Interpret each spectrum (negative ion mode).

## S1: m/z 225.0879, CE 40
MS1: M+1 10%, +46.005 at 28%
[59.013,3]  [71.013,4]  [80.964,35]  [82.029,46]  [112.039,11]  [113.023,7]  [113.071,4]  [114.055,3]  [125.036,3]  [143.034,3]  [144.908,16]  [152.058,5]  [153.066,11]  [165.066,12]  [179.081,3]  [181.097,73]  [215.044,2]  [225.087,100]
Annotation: Ion formula C10H13N2O4-; adduct and structure open. Likely class: Carboxylic acids and derivatives. (p = 0.94). Eluted at 2.0 min.
Peak assignments: 71.013 C3H3O2- | 82.029 C4H4NO- | 112.039 C5H6NO2- | 113.023 C5H5O3- | 113.071 C5H9N2O- | 143.034 C6H7O4- (loss of C4H6N2) | 153.066 C7H9N2O2- (loss of C3H4O2) | 165.066 C8H9N2O2- (loss of C2H4O2) | 181.097 C9H13N2O2- (loss of CO2) | 225.087 precursor

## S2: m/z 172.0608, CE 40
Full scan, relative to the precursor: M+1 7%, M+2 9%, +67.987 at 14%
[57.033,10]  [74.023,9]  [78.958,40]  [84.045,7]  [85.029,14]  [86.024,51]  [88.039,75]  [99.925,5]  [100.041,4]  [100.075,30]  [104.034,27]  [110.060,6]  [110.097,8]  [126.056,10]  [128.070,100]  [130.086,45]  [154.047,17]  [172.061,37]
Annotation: Ion formula C7H10NO4-; adduct and structure open. (p = 0.97). Eluted at 2.0 min.
Peak assignments: 57.033 C3H5O- | 74.023 C2H4NO2- (loss of C5H6O2) | 84.045 C4H6NO- (loss of C3H4O3) | 85.029 C4H5O2- (loss of C3H5NO2) | 86.024 C3H4NO2- (loss of C4H6O2) | 88.039 C3H6NO2- (loss of C4H4O2) | 100.041 C4H6NO2- (loss of C3H4O2) | 100.075 C5H10NO- (loss of C2O3) | 104.034 C3H6NO3- (loss of C4H4O) | 110.060 C6H8NO- (loss of CH2O3) | 126.056 C6H8NO2- (loss of CH2O2) | 128.070 C6H10NO2- (loss of CO2) | 172.061 precursor

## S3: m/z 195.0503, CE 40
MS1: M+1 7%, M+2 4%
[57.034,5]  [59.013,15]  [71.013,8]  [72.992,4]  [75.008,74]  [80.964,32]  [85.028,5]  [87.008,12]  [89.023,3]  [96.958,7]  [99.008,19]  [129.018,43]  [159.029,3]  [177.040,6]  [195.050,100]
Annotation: Formula C6H12O7, ion [M-H]-. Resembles Gluconic acid (O=C(O)C(O)C(O)C(O)C(O)CO) but not peak for peak; possibly an isomer. (Organooxygen compounds). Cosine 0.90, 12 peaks. Eluted at 2.0 min.
Peak assignments: 57.034 C3H5O- | 59.013 C2H3O2- | 71.013 C3H3O2- | 72.992 C2HO3- | 75.008 C2H3O3- | 85.028 C4H5O2- | 87.008 C3H3O3- | 89.023 C3H5O3- | 99.008 C4H3O3- (loss of C2H8O4) | 129.018 C5H5O4- (loss of CH6O3) | 159.029 C6H7O5- (loss of 2 H2O) | 177.040 C6H9O6- (loss of H2O) | 195.050 precursor

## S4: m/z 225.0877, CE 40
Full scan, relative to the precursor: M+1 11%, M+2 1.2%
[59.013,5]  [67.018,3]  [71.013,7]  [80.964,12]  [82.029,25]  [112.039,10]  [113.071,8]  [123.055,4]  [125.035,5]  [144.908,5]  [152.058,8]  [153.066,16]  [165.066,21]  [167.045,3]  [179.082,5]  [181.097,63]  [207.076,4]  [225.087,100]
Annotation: Ion formula C10H13N2O4-; adduct and structure open. (p = 0.98). Eluted at 2.0 min.
Peak assignments: 59.013 C2H3O2- | 67.018 C4H3O- | 71.013 C3H3O2- | 82.029 C4H4NO- | 112.039 C5H6NO2- | 113.071 C5H9N2O- | 123.055 C6H7N2O- | 125.035 C5H5N2O2- | 153.066 C7H9N2O2- (loss of C3H4O2) | 165.066 C8H9N2O2- (loss of C2H4O2) | 167.045 C7H7N2O3- (loss of C3H6O) | 179.082 C9H11N2O2- (loss of CH2O2) | 181.097 C9H13N2O2- (loss of CO2) | 207.076 C10H11N2O3- (loss of H2O) | 225.087 precursor

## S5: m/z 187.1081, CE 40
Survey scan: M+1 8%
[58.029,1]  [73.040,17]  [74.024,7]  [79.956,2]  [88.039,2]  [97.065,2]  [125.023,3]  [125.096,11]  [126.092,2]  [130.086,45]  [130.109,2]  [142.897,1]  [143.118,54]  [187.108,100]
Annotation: Ion formula C8H15N2O3-; adduct and structure open. Likely class: Carboxylic acids and derivatives. (p = 1.00). Eluted at 2.0 min.
Peak assignments: 73.040 C2H5N2O- | 74.024 C2H4NO2- | 88.039 C3H6NO2- (loss of C5H9NO) | 130.086 C6H12NO2- (loss of C2H3NO) | 143.118 C7H15N2O- (loss of CO2) | 187.108 precursor

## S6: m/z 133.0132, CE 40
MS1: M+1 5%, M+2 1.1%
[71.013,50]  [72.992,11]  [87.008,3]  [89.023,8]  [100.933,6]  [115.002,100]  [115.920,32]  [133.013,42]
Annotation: Malic acid, C4H6O5, [M-H]-, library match (level 2). SMILES O=C(O)CC(O)C(=O)O. Class: Hydroxy acids and derivatives. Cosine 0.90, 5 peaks. Eluted at 2.0 min.
Peak assignments: 71.013 C3H3O2- (loss of CH2O3) | 72.992 C2HO3- (loss of C2H4O2) | 87.008 C3H3O3- (loss of CH2O2) | 89.023 C3H5O3- (loss of CO2) | 115.002 C4H3O4- (loss of H2O) | 133.013 precursor

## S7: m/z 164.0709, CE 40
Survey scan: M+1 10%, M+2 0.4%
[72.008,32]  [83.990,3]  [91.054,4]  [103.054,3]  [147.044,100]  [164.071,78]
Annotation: Ion formula C9H10NO2-; adduct and structure open. (p = 1.00). Eluted at 2.0 min.
Peak assignments: 72.008 C2H2NO2- (loss of C7H8) | 147.044 C9H7O2- (loss of NH3) | 164.071 precursor

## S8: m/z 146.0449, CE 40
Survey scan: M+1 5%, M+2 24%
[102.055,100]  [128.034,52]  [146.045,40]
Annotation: Best structure, with high confidence: glutamic acid, NC(CCC(=O)O)C(=O)O (C5H9NO4, [M-H]-). Likely class: Carboxylic acids and derivatives. (p = 0.96). Eluted at 2.0 min.
Chance of each structure for C5H9NO4 [M-H]-: glutamic acid, NC(CCC(=O)O)C(=O)O, p=0.96 | not listed, p=0.04
Peak assignments: 102.055 C4H8NO2- (loss of CO2) | 128.034 C5H6NO3- (loss of H2O) | 146.045 precursor

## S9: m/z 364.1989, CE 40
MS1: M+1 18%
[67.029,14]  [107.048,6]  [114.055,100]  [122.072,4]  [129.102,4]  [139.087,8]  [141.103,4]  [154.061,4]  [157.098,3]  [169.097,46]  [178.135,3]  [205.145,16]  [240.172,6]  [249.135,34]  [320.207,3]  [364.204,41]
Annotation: Ion formula C17H26N5O4-; adduct and structure open. (p = 1.00). Eluted at 2.0 min.
Peak assignments: 67.029 C3H3N2- | 107.048 C7H7O- | 114.055 C5H8NO2- | 122.072 C6H8N3- | 139.087 C7H11N2O- | 141.103 C7H13N2O- | 169.097 C8H13N2O2- | 205.145 C11H17N4-

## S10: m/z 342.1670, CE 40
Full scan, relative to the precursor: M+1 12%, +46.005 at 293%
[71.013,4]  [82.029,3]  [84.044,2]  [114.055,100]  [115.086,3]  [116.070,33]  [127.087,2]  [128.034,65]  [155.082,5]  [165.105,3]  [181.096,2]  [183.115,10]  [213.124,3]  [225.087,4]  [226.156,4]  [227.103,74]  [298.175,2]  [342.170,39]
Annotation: Ion formula C15H24N3O6-; adduct and structure open. Likely class: Carboxylic acids and derivatives. (p = 0.99). Eluted at 2.0 min.
Peak assignments: 114.055 C5H8NO2- | 116.070 C5H10NO2- | 128.034 C5H6NO3- | 155.082 C7H11N2O2- | 225.087 C10H13N2O4- | 227.103 C10H15N2O4-

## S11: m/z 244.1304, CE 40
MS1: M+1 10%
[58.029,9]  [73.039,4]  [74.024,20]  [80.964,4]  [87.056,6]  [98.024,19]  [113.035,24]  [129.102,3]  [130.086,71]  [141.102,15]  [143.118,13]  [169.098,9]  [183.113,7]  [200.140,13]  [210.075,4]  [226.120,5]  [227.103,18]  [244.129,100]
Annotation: Ion formula C10H18N3O4-; adduct and structure open. Likely class: Carboxylic acids and derivatives. Possibly formed in the source. (p = 1.00). Eluted at 2.0 min.
Peak assignments: 58.029 C2H4NO- | 73.039 C2H5N2O- | 74.024 C2H4NO2- | 87.056 C3H7N2O- | 98.024 C4H4NO2- | 113.035 C4H5N2O2- | 129.102 C6H13N2O- | 130.086 C6H12NO2- | 141.102 C7H13N2O- | 143.118 C7H15N2O- | 169.098 C8H13N2O2- (loss of C2H5NO2) | 183.113 C9H15N2O2- (loss of CH3NO2) | 200.140 C9H18N3O2- (loss of CO2) | 227.103 C10H15N2O4- (loss of NH3) | 244.129 precursor

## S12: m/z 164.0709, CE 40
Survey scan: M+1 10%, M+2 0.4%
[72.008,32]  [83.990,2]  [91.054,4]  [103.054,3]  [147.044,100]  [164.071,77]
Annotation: Ion formula C9H10NO2-; adduct and structure open. Likely class: Carboxylic acids and derivatives. (p = 1.00). Eluted at 2.0 min.
Peak assignments: 72.008 C2H2NO2- (loss of C7H8) | 147.044 C9H7O2- (loss of NH3) | 164.071 precursor

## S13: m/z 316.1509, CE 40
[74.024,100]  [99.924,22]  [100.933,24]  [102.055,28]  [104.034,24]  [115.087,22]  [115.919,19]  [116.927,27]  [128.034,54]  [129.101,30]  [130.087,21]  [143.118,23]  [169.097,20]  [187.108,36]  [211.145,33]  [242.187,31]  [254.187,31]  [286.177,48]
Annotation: Ion formula C13H22N3O6-; adduct and structure open. (p = 0.98). Eluted at 2.0 min.
Peak assignments: 74.024 C2H4NO2- | 102.055 C4H8NO2- | 104.034 C3H6NO3- | 115.087 C5H11N2O- | 128.034 C5H6NO3- | 129.101 C6H13N2O- | 130.087 C6H12NO2- | 143.118 C7H15N2O- | 169.097 C8H13N2O2- | 187.108 C8H15N2O3- | 211.145 C11H19N2O2-

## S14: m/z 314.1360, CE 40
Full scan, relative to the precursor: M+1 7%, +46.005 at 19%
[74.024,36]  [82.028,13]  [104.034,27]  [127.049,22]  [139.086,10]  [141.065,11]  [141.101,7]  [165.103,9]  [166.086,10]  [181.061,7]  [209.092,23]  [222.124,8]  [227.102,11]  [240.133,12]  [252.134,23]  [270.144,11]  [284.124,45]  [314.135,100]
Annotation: C13H20N3O6-; most likely C13H21N3O6 as [M-H]-. No structure assigned. Likely class: Polypeptides. (p = 0.97). Eluted at 2.0 min.
Chance of each structure for C13H21N3O6 [M-H]-: CC(C)C(NC(=O)C1CCC(=O)N1)C(=O)NC(CO)C(=O)O (in silico), p=0.17 | not listed, p=0.83
Peak assignments: 74.024 C2H4NO2- | 82.028 C4H4NO- | 104.034 C3H6NO3- | 127.049 C5H7N2O2- | 139.086 C7H11N2O- | 141.065 C6H9N2O2- | 141.101 C7H13N2O- | 165.103 C9H13N2O- | 166.086 C9H12NO2- | 181.061 C8H9N2O3- | 209.092 C10H13N2O3- | 222.124 C11H16N3O2- (loss of C2H4O4) | 227.102 C10H15N2O4- (loss of C3H5NO2) | 240.133 C11H18N3O3- (loss of C2H2O3) | 252.134 C12H18N3O3- (loss of CH2O3) | 270.144 C12H20N3O4- (loss of CO2) | 284.124 C12H18N3O5- (loss of CH2O) | 314.135 precursor

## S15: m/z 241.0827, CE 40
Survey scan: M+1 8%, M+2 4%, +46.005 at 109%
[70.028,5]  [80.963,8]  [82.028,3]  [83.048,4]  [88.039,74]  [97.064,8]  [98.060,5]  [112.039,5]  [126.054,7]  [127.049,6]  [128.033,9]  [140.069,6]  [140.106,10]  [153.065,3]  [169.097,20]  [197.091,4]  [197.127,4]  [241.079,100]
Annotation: Best ion formula, uncertain: C10H13N2O5-. (p = 0.73). Eluted at 2.0 min.
Peak assignments: 70.028 C3H4NO- | 82.028 C4H4NO- | 88.039 C3H6NO2- | 97.064 C6H9O- | 98.060 C5H8NO- | 112.039 C5H6NO2- | 126.054 C6H8NO2- | 127.049 C5H7N2O2- | 128.033 C5H6NO3- | 140.069 C7H10NO2- | 153.065 C7H9N2O2- (loss of C3H4O3) | 169.097 C8H13N2O2- (loss of C2O3) | 197.091 C9H13N2O3- (loss of CO2) | 241.079 precursor

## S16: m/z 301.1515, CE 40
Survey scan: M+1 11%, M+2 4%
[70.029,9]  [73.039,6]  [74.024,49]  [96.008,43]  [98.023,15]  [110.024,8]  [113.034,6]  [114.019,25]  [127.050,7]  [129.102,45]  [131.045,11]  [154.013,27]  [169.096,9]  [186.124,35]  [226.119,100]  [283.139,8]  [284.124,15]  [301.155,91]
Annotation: No confident match or formula. Eluted at 2.0 min.

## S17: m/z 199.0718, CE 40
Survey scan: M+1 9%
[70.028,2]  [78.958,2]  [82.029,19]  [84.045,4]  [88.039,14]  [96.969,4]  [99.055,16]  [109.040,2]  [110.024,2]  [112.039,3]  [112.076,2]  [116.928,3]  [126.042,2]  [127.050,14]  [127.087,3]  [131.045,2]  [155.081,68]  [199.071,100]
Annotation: Ion formula C8H11N2O4-; adduct and structure open. Likely class: Carboxylic acids and derivatives. (p = 1.00). Eluted at 2.0 min.
Peak assignments: 82.029 C4H4NO- | 84.045 C4H6NO- | 88.039 C3H6NO2- | 99.055 C4H7N2O- | 112.039 C5H6NO2- (loss of C3H5NO2) | 127.050 C5H7N2O2- (loss of C3H4O2) | 127.087 C6H11N2O- (loss of C2O3) | 155.081 C7H11N2O2- (loss of CO2) | 199.071 precursor

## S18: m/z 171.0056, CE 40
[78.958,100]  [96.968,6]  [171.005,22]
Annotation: C3H8O6P-; most likely C3H9O6P as [M-H]-. No structure assigned. (p = 0.97). Eluted at 2.0 min.
Chance of each structure for C3H9O6P [M-H]-: Glycerol 3-phosphate, O=P(O)(O)OCC(O)CO, p=0.14 | Glycerol 2-phosphate, O=P(O)(O)OC(CO)CO, p=0.06 | 1,1-dihydroxypropan-2-yl dihydrogen phosphate, CC(OP(=O)(O)O)C(O)O, p=0.05 | not listed, p=0.75
Peak assignments: 78.958 O3P- (loss of C3H8O3) | 96.968 H2O4P- (loss of C3H6O2) | 171.005 precursor

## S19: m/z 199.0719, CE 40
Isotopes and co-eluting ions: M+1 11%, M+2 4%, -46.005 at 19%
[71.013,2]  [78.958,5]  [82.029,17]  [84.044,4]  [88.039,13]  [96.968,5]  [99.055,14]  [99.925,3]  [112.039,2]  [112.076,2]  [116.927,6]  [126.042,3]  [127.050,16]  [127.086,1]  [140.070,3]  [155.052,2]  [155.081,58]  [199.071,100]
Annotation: Ion formula C8H11N2O4-; adduct and structure open. (p = 1.00). Eluted at 2.0 min.
Peak assignments: 82.029 C4H4NO- | 84.044 C4H6NO- | 88.039 C3H6NO2- | 99.055 C4H7N2O- | 112.039 C5H6NO2- (loss of C3H5NO2) | 127.050 C5H7N2O2- (loss of C3H4O2) | 140.070 C7H10NO2- (loss of CHNO2) | 155.081 C7H11N2O2- (loss of CO2) | 199.071 precursor

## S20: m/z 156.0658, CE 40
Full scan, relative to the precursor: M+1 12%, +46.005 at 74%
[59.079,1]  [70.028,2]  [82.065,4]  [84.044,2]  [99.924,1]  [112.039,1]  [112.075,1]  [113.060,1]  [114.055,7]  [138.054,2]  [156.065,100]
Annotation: Ion formula C7H10NO3-; adduct and structure open. Likely class: Carboxylic acids and derivatives. Possibly formed in the source. (p = 0.97). Eluted at 2.0 min.
Peak assignments: 70.028 C3H4NO- (loss of C4H6O2) | 82.065 C5H8N- (loss of C2H2O3) | 84.044 C4H6NO- (loss of C3H4O2) | 112.039 C5H6NO2- (loss of C2H4O) | 112.075 C6H10NO- (loss of CO2) | 113.060 C6H9O2- (loss of HNCO) | 114.055 C5H8NO2- (loss of C2H2O) | 138.054 C7H8NO2- (loss of H2O) | 156.065 precursor

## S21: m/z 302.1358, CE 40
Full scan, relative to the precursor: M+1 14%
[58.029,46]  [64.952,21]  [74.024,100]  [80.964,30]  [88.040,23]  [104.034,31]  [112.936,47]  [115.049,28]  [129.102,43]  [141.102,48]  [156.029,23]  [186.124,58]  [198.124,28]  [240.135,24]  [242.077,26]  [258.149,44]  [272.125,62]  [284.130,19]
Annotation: C12H20N3O6-; most likely C12H21N3O6 as [M-H]-. No structure assigned. (p = 0.97). Eluted at 2.0 min.
Peak assignments: 58.029 C2H4NO- | 74.024 C2H4NO2- | 88.040 C3H6NO2- | 104.034 C3H6NO3- | 115.049 C4H7N2O2- | 129.102 C6H13N2O- | 141.102 C7H13N2O- | 156.029 C6H6NO4- | 186.124 C8H16N3O2- | 198.124 C9H16N3O2- | 240.135 C11H18N3O3- (loss of CH2O3) | 272.125 C11H18N3O5- (loss of CH2O)

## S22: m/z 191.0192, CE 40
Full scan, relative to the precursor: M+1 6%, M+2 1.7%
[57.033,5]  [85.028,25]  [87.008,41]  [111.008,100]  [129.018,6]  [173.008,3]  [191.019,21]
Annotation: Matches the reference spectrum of Citric acid. Formula C6H8O7, ion [M-H]-, structure C(=O)(O)CC(O)(CC(=O)O)C(=O)O. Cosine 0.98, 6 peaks. Eluted at 2.0 min.
Peak assignments: 57.033 C3H5O- | 85.028 C4H5O2- | 87.008 C3H3O3- | 111.008 C5H3O3- (loss of CH4O4) | 129.018 C5H5O4- (loss of CH2O3) | 173.008 C6H5O6- (loss of H2O) | 191.019 precursor

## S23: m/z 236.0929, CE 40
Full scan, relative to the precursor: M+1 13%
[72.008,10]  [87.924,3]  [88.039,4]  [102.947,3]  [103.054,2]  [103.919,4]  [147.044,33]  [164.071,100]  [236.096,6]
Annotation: Ion formula C12H14NO4-; adduct and structure open. Likely class: Carboxylic acids and derivatives. (p = 1.00). Eluted at 2.0 min.
Peak assignments: 72.008 C2H2NO2- | 88.039 C3H6NO2- | 147.044 C9H7O2- (loss of C3H7NO2) | 164.071 C9H10NO2- (loss of C3H4O2)

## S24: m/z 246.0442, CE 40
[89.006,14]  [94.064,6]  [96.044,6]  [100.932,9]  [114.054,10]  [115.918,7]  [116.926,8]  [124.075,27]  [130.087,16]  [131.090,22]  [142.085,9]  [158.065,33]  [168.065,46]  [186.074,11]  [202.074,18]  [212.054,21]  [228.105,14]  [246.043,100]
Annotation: C9H12NO5S-; most likely C9H13NO5S as [M-H]-. No structure assigned. (p = 0.94). Eluted at 2.0 min.
Peak assignments: 89.006 C3H5OS- | 94.064 C6H8N- | 96.044 C5H6NO- | 114.054 C5H8NO2- | 124.075 C7H10NO- | 130.087 C6H12NO2- | 142.085 C7H12NO2- | 168.065 C8H10NO3- (loss of CH2O2S) | 186.074 C8H12NO4- (loss of COS) | 212.054 C9H10NO5- (loss of H2S) | 246.043 precursor

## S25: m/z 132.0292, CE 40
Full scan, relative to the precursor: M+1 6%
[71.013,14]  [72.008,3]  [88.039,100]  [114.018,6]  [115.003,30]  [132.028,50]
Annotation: Ion formula C4H6NO4-; adduct and structure open. Likely class: Carboxylic acids and derivatives. (p = 0.92). Eluted at 2.0 min.
Peak assignments: 71.013 C3H3O2- (loss of CH3NO2) | 88.039 C3H6NO2- (loss of CO2) | 114.018 C4H4NO3- (loss of H2O) | 115.003 C4H3O4- (loss of NH3) | 132.028 precursor

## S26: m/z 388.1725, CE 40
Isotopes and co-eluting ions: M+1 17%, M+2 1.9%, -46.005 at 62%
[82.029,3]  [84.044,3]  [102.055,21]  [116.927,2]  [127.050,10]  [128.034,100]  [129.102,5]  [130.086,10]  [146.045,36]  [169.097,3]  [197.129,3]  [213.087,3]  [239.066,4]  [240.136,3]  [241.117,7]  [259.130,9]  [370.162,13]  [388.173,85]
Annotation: Ion formula C16H26N3O8-; adduct and structure open. (p = 1.00). Eluted at 2.0 min.
Peak assignments: 102.055 C4H8NO2- | 127.050 C5H7N2O2- | 128.034 C5H6NO3- | 129.102 C6H13N2O- | 130.086 C6H12NO2- | 146.045 C5H8NO4- | 241.117 C11H17N2O4- | 370.162 C16H24N3O7- (loss of H2O) | 388.173 precursor

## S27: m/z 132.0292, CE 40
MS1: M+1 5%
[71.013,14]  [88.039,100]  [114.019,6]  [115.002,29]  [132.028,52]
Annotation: Ion formula C4H6NO4-; adduct and structure open. Likely class: Carboxylic acids and derivatives. (p = 0.92). Eluted at 2.0 min.
Peak assignments: 71.013 C3H3O2- (loss of CH3NO2) | 88.039 C3H6NO2- (loss of CO2) | 114.019 C4H4NO3- (loss of H2O) | 115.002 C4H3O4- (loss of NH3) | 132.028 precursor

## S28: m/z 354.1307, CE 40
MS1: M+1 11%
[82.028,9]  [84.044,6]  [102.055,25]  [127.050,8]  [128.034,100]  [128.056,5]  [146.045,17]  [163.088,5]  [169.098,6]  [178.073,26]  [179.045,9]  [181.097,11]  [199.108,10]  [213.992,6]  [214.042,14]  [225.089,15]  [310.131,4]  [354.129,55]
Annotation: C15H20N3O7-; most likely C15H21N3O7 as [M-H]-. No structure assigned. (p = 0.94). Eluted at 2.0 min.
Chance of each structure for C15H21N3O7 [M-H]-: O=C(O)CCC(NC(=O)C1CCCN1C(=O)C1CCC(=O)N1)C(=O)O (in silico), p=0.23 | not listed, p=0.77
Peak assignments: 82.028 C4H4NO- | 84.044 C4H6NO- | 102.055 C4H8NO2- | 127.050 C5H7N2O2- | 128.034 C5H6NO3- | 146.045 C5H8NO4- | 169.098 C8H13N2O2- | 179.045 C8H7N2O3- | 181.097 C9H13N2O2- | 199.108 C9H15N2O3- | 354.129 precursor

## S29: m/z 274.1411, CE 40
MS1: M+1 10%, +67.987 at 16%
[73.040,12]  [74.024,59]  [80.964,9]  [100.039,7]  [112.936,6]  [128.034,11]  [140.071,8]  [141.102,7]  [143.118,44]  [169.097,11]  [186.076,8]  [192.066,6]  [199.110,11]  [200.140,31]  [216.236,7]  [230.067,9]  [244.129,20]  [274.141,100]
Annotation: C11H20N3O5-; most likely C11H21N3O5 as [M-H]-. No structure assigned. (p = 0.92). Eluted at 2.0 min.
Chance of each structure for C11H21N3O5 [M-H]-: Ser-Leu-Gly, CC(C)CC(NC(=O)C(N)CO)C(=O)NCC(=O)O, p=0.06 | Ser-Ile-Gly, CCC(C)C(NC(=O)C(N)CO)C(=O)NCC(=O)O, p=0.05 | not listed, p=0.89
Peak assignments: 73.040 C2H5N2O- | 74.024 C2H4NO2- | 100.039 C4H6NO2- | 128.034 C5H6NO3- | 140.071 C7H10NO2- | 141.102 C7H13N2O- | 143.118 C7H15N2O- | 169.097 C8H13N2O2- | 186.076 C8H12NO4- (loss of C3H8N2O) | 192.066 C10H10NO3- (loss of CH10N2O2) | 200.140 C9H18N3O2- (loss of C2H2O3) | 244.129 C10H18N3O4- (loss of CH2O) | 274.141 precursor
